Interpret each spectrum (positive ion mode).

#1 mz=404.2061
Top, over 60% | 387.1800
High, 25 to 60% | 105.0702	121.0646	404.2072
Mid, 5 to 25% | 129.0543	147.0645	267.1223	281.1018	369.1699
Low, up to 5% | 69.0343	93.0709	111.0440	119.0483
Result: Likely formula C22H26O6 ([M+NH4]+, ion C22H30NO6+). Retention time: 30 s.
Annotated peaks: m/z 69.0343 C4H5O+ | m/z 105.0702 C8H9+ | m/z 121.0646 C8H9O+ | m/z 129.0543 C6H9O3+ | m/z 147.0645 C6H11O4+ | m/z 267.1223 C14H19O5+ (loss of C8H11NO) | m/z 281.1018 C14H17O6+ (loss of C8H13N) | m/z 369.1699 C22H25O5+ (loss of H2O + NH3) | m/z 387.1800 C22H27O6+ (loss of NH3) | m/z 404.2072 C22H30NO6+ (precursor)
Ranked candidates for C22H26O6 [M+NH4]+: 0.47 Cc1ccc(C2OC3COC(c4ccc(C)cc4)OC3C(C(O)CO)O2)cc1 | 0.06 Cc1cccc(C2OC3COC(c4cccc(C)c4)OC3C(C(O)CO)O2)c1 | 0.05 Cc1ccccc1C1OC2COC(c3ccccc3C)OC2C(C(O)CO)O1 | 0.04 Cc1ccc(C2OCC(C3OC(c4ccc(C)cc4)OC3C(O)CO)O2)cc1 | 0.38 not listed

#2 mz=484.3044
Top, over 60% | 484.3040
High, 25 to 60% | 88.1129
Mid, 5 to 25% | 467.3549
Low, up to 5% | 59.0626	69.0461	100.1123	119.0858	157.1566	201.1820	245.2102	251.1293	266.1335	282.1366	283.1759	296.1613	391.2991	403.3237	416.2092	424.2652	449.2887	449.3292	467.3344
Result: No confident match or formula. Retention time: 53 s.

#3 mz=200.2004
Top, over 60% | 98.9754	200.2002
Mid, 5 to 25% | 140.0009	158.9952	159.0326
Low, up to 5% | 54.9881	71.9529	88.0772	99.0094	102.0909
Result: No confident match or formula. Retention time: 67 s.

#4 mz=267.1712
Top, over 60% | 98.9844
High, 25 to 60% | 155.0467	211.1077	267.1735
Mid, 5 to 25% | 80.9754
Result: Best structure, with high confidence: Tributyl phosphate, CCCCOP(=O)(OCCCC)OCCCC (C12H27O4P, [M+H]+). Class: Organic phosphoric acids and derivatives. Retention time: 67 s.
Annotated peaks: m/z 98.9844 H4O4P+ (loss of C12H24) | m/z 155.0467 C4H12O4P+ (loss of C8H16) | m/z 211.1077 C8H20O4P+ (piece *OP(=O)(OCCCC)OCCCC) | m/z 267.1735 C12H28O4P+ (precursor)
Ranked candidates for C12H27O4P [M+H]+: 0.92 Tributyl phosphate, CCCCOP(=O)(OCCCC)OCCCC | 0.08 not listed

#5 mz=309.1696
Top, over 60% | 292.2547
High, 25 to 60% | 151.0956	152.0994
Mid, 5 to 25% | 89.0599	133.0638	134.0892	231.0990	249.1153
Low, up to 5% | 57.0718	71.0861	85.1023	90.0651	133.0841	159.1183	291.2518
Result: Unknown. Retention time: 75 s.

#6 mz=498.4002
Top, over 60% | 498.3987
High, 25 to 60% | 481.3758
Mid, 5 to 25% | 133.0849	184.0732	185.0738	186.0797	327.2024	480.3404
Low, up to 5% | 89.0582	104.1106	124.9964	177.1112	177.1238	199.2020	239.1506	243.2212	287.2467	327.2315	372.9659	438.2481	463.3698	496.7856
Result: Unassigned. Retention time: 86 s.

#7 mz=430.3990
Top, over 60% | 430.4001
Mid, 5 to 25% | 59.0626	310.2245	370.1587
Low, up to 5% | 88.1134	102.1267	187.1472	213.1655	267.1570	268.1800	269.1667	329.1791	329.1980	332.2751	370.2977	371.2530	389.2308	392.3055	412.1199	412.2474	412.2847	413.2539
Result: Not annotated. Retention time: 90 s.

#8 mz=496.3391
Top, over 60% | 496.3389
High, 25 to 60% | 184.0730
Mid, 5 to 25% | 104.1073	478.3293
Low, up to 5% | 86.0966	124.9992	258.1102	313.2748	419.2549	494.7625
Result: Level 3: LPC 16:0 | C24H50NO7P | [M+H]+. The spectrum gives chain length, not branching or attachment site. Retention time: 94 s.
Annotated peaks: m/z 104.1073 C5H14NO+ | m/z 124.9992 C2H6O4P+ | m/z 184.0730 C5H15NO4P+ | m/z 313.2748 C19H37O3+ (loss of C5H14NO4P) | m/z 478.3293 C24H49NO6P+ (loss of H2O) | m/z 496.3389 C24H51NO7P+ (precursor)

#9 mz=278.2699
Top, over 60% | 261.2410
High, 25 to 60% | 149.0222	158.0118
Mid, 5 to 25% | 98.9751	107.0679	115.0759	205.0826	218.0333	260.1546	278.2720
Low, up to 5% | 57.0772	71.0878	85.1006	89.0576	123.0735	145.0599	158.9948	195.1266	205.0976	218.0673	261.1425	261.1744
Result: Unknown. Retention time: 97 s.

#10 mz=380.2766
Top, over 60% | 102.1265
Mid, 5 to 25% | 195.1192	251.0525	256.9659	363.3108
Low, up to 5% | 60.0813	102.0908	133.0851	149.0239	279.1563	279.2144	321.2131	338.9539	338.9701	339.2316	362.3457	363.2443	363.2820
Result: No confident match or formula. Retention time: 98 s.

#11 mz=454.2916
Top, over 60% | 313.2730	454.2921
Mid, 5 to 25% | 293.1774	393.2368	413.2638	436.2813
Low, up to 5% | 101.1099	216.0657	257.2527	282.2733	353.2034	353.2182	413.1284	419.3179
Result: Level 3: LPE 16:0 | C21H44NO7P | [M+H]+. Retention time: 104 s.
Annotated peaks: m/z 313.2730 C19H37O3+ (loss of C2H8NO4P) | m/z 393.2368 C19H38O6P+ (loss of C2H7NO) | m/z 413.2638 C19H42O7P+ (loss of C2H3N) | m/z 436.2813 C21H43NO6P+ (loss of H2O) | m/z 454.2921 C21H45NO7P+ (precursor)

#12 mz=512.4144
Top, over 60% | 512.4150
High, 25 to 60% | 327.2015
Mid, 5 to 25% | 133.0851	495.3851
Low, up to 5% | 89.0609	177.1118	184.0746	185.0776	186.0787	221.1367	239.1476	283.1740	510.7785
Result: Likely formula C26H54O8 ([M+NH4]+, ion C26H58NO8+). Class: Organooxygen compounds. Retention time: 104 s.
Annotated peaks: m/z 133.0851 C6H13O3+ | m/z 177.1118 C8H17O4+ | m/z 221.1367 C10H21O5+ | m/z 283.1740 C12H27O7+ | m/z 327.2015 C14H31O8+ (loss of C12H27N) | m/z 495.3851 C26H55O8+ (loss of NH3) | m/z 512.4150 C26H58NO8+ (precursor)
Ranked candidates for C26H54O8 [M+NH4]+: 0.18 Dodecylheptaglycol, CCCCCCCCCCCCOCCOCCOCCOCCOCCOCCOCCO | 0.07 CCCCCCCCCCC(C)OCCOCCOCCOCCOCCOCCOCCO (in silico) | 0.06 CCCCCCCC(CCCC)OCCOCCOCCOCCOCCOCCOCCO | 0.69 not listed

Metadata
Organism: Homo sapiens
Genotype: GCKR P446L overexpression
Time: 24 h
Method: positive mode QTOF lipidomics
Material: cultured hepatoma cells
Treatment: oleic acid 200 uM
Medium: delipidated serum DMEM
Strain: HuH-7 Lok
Study: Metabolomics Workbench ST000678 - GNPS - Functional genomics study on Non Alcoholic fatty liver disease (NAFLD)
